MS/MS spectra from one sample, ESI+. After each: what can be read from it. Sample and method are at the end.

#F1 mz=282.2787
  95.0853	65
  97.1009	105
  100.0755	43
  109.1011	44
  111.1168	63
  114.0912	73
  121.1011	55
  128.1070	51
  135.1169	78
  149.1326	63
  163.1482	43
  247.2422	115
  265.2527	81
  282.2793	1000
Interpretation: FA 18:1 amide, C18H35NO, [M+H]+ (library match). tR 57.6 min.
Assigned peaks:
282.2793 C18H36NO+ precursor
265.2527 C18H33O+ (NH3 lost)
247.2422 C18H31+ (H2O + NH3 lost)
149.1326 C11H17+ (C7H19NO lost)
135.1169 C10H15+ (C8H21NO lost)
128.1070 C7H14NO+ (C11H22 lost)
121.1011 C9H13+ (C9H23NO lost)
114.0912 C6H12NO+ (C12H24 lost)
111.1168 C8H15+ (C10H21NO lost)
109.1011 C8H13+ (C10H23NO lost)
100.0755 C5H10NO+ (C13H26 lost)
97.1009 C7H13+ (C11H23NO lost)
95.0853 C7H11+ (C11H25NO lost)

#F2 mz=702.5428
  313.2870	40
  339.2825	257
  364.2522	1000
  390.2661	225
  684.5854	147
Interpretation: Ion formula C39H77NO7P+; adduct and structure open. (p = 0.99). tR 57.6 min.

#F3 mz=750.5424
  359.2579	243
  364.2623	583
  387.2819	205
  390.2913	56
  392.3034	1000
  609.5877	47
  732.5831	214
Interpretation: Ion formula C43H77NO7P+; adduct and structure open. Likely class: Glycerophospholipids. (p = 0.99). tR 56.7 min.
Assigned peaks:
359.2579 C23H35O3+

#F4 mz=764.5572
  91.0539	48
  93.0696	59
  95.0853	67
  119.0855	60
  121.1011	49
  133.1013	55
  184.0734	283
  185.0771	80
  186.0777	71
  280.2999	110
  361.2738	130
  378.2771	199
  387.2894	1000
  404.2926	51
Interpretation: Ion formula C44H79NO7P+; adduct and structure open. Likely class: Glycerophospholipids. (p = 1.00). tR 57.2 min.
Assigned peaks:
404.2926 C21H43NO4P+
387.2894 C25H39O3+
378.2771 C19H41NO4P+
361.2738 C23H37O3+
280.2999 C19H38N+
184.0734 C5H15NO4P+
133.1013 C10H13+
121.1011 C9H13+
119.0855 C9H11+
95.0853 C7H11+
93.0696 C7H9+
91.0539 C7H7+

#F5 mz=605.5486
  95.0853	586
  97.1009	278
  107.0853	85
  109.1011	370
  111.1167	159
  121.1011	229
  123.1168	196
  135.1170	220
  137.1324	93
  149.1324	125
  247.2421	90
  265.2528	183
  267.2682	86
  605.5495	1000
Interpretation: Likely formula C39H74O5 ([M+H-H2O]+, ion C39H73O4+). (p = 0.95). tR 57.3 min.
Assigned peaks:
605.5495 C39H73O4+ precursor
267.2682 C18H35O+
265.2528 C18H33O+
247.2421 C18H31+
149.1324 C11H17+
137.1324 C10H17+
135.1170 C10H15+
123.1168 C9H15+
121.1011 C9H13+
111.1167 C8H15+
109.1011 C8H13+
107.0853 C8H11+
97.1009 C7H13+
95.0853 C7H11+

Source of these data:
Organism or sample type: Homo sapiens
MS platform: LTQ Orbitrap Velos
This injection: treatment: MERS-CoV delta35 mutant infection; material: Calu-3 2B4 cells; time: 7 hours; method: lipidomics, positive mode
Dataset: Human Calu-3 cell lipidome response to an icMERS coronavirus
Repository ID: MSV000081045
